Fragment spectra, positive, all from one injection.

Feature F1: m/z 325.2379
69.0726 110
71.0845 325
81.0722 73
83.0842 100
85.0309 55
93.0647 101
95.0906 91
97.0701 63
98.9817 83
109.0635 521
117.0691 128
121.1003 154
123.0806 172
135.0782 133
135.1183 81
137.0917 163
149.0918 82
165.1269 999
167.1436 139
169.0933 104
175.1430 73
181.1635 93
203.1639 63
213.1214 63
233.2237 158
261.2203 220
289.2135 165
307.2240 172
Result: Ion C19H33O4+, likely [M+H]+ of C19H32O4; structure open. Elutes at 1585 s.

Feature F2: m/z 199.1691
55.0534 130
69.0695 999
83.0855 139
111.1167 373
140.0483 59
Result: Composition C12H23O2+; not identified further. Elutes at 1520 s.

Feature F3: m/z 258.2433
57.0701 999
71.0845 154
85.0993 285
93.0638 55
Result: Composition C15H32NO2+; not identified further. Elutes at 1511 s.

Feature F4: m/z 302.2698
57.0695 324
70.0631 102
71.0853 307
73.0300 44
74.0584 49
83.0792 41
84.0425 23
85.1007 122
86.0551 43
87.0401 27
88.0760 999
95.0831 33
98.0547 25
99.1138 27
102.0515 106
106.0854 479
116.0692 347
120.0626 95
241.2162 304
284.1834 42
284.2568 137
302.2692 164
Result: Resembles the [M+H]+ spectrum of Lauryl diethanolamide (CCCCCCCCCCCC(=O)N(CCO)CCO, m/z 288.2533); the precursor differs by +CH2. Ion C17H36NO3+, neutral C17H35NO3. The scaffold is a hypothesis. Elutes at 1550 s.

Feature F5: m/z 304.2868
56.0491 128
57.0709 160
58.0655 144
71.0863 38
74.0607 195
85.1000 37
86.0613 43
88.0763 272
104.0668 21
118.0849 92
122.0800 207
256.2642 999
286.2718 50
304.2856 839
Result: Composition C17H38NO3+; not identified further. Likely class: Organonitrogen compounds. Elutes at 1546 s.
Structure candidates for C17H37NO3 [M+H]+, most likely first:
- N,N-bis(2-hydroxyethyl)tridecan-1-amine oxide, CCCCCCCCCCCCC[N+]([O-])(CCO)CCO, p=0.52
- something else, p=0.48

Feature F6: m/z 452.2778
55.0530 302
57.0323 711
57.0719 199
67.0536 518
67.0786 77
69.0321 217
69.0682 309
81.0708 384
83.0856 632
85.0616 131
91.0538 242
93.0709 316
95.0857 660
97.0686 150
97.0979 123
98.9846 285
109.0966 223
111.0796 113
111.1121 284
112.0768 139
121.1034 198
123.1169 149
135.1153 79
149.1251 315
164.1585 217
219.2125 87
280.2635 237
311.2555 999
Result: Assigned ions: 311.2555 C19H35O3+, 57.0323 C3H5O+. Fragments are those of a lysophosphatidylethanolamine. Mass fits LPE 16:1, C21H42NO7P, as [M+H]+. Elutes at 1538 s.

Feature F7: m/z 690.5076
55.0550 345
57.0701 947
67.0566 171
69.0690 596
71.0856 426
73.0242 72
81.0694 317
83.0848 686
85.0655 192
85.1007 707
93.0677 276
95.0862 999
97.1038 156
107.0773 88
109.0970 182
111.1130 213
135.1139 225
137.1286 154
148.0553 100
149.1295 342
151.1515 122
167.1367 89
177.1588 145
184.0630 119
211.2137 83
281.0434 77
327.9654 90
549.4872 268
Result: Peaks explained: 95.0862 C7H11+, 85.1007 C6H13+, 83.0848 C6H11+, 71.0856 C5H11+, 69.0690 C5H9+, 57.0701 C4H9+. Composition C37H73NO8P+; not identified further. Likely class: Glycerophospholipids. Elutes at 1688 s.

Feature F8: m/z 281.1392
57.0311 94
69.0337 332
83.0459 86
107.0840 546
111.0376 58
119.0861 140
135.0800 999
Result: Composition C15H21O5+; not identified further. Elutes at 1545 s.
Structure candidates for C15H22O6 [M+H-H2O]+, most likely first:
- Cc1ccc(C2OC(CO)C(O)C(C(O)CO)O2)cc1C, p=0.27
- Cc1ccc(C2OCC(O)C(C(O)C(O)CO)O2)cc1C, p=0.09
- Cc1ccc(C2OCC(O)C(C(O)C(O)CO)O2)c(C)c1, p=0.07
- something else, p=0.57

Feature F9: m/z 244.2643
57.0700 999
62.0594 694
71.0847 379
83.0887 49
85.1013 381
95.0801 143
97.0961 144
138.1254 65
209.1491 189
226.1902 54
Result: Assigned ions: 85.1013 C6H13+, 62.0594 C2H8NO+, 57.0700 C4H9+. Ion C15H34NO+, likely [M+H]+ of C15H33NO; structure open. Elutes at 1501 s.
Structure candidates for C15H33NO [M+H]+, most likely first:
- 2-(tridecan-2-ylamino)ethanol, CCCCCCCCCCCC(C)NCCO, p=0.15
- something else, p=0.85

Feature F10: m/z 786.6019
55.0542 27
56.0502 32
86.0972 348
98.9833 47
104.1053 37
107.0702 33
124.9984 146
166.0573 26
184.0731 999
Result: Peaks explained: 184.0731 C5H15NO4P+, 124.9984 C2H6O4P+, 98.9833 H4O4P+, 86.0972 C5H12N+. [M+H]+ of PC 36:2, C44H84NO8P (rule-based lipid annotation). Elutes at 1647 s.

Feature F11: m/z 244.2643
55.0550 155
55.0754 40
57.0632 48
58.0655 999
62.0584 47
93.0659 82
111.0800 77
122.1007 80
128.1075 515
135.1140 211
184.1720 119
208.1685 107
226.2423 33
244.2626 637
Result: Ion C15H34NO+, likely [M+H]+ of C15H33NO; structure open. Elutes at 1592 s.
Structure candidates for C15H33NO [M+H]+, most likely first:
- laurixamine, CCCCCCCCCCCCOCCCN, p=0.36
- something else, p=0.64

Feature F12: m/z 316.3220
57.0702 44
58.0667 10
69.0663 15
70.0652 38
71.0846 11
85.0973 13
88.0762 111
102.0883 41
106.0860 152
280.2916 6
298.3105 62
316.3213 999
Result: Composition C19H42NO2+; not identified further. Elutes at 1607 s.

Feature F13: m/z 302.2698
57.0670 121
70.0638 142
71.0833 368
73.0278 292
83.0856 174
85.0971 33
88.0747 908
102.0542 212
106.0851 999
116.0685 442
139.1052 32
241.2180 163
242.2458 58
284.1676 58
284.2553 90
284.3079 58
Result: Ion C17H36NO3+, likely [M+H]+ of C17H35NO3; structure open. Likely class: Fatty Acyls. Elutes at 1575 s.
Structure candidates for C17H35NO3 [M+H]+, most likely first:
- N,N-bis(2-hydroxyethyl)tridecanamide, CCCCCCCCCCCCC(=O)N(CCO)CCO, p=0.16
- something else, p=0.84

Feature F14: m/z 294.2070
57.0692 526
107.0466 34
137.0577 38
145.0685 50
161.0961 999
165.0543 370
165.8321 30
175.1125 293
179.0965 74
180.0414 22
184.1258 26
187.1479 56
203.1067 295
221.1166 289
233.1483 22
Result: Composition C17H28NO3+; not identified further. Elutes at 1610 s.

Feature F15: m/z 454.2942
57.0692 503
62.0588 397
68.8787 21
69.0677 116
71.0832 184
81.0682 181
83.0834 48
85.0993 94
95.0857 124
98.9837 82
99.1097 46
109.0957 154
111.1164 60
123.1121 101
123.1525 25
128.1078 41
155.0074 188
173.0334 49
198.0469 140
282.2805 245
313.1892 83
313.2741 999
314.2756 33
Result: Lipid: LPE 16:0 (C21H44NO7P, [M+H]+). The spectrum gives chain length, not branching or attachment site. Elutes at 1581 s.

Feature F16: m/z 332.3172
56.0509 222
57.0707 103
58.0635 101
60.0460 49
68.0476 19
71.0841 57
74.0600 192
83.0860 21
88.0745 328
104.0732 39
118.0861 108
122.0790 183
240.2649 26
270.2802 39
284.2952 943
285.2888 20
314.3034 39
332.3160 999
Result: Fragments: 314.3034 C19H40NO2+, 284.2952 C18H38NO+, 118.0861 C5H12NO2+, 88.0745 C4H10NO+, 74.0600 C3H8NO+, 57.0707 C4H9+. Composition C19H42NO3+; not identified further. Likely class: Organonitrogen compounds. Elutes at 1629 s.
Structure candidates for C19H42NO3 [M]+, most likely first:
- CCCCCCCCCCCCCCC[N+](O)(CCO)CCO (in silico), p=0.14
- something else, p=0.86

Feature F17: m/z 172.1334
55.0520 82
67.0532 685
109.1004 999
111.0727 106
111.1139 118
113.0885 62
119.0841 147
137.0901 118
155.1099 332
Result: Assigned ions: 119.0841 C9H11+, 109.1004 C8H13+, 67.0532 C5H7+. Composition C9H18NO2+; not identified further. Elutes at 1664 s.

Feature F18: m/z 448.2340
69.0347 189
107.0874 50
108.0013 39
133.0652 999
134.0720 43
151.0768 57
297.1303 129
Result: Ion C24H34NO7+, likely [M+NH4]+ of C24H30O7; structure open. Elutes at 1499 s.

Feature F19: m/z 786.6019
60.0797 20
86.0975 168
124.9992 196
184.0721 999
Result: Lipid: PC 36:2 (C44H84NO8P, [M+H]+). Elutes at 1684 s.

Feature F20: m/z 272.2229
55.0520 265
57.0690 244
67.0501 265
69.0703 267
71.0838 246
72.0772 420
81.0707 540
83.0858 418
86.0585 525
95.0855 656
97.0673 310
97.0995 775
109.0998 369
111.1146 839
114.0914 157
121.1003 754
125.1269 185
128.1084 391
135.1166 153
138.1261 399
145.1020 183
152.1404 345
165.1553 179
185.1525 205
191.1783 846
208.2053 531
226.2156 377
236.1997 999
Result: Composition C15H30NO3+; not identified further. Elutes at 1467 s.

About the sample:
Source: Vibrio cholerae
Mass spectrometer: 6530A Q-TOF LC/MS
Medium: Lysogeny Broth
Strain: O1 El Tor A1552 smooth variant
Study: Vibrio cholerae in planktonic and biofilm growth modes exposed to Ag nanoparticles
Keywords: vibrio cholerae, silver nanoparticles, planktonic, biofilm
Repository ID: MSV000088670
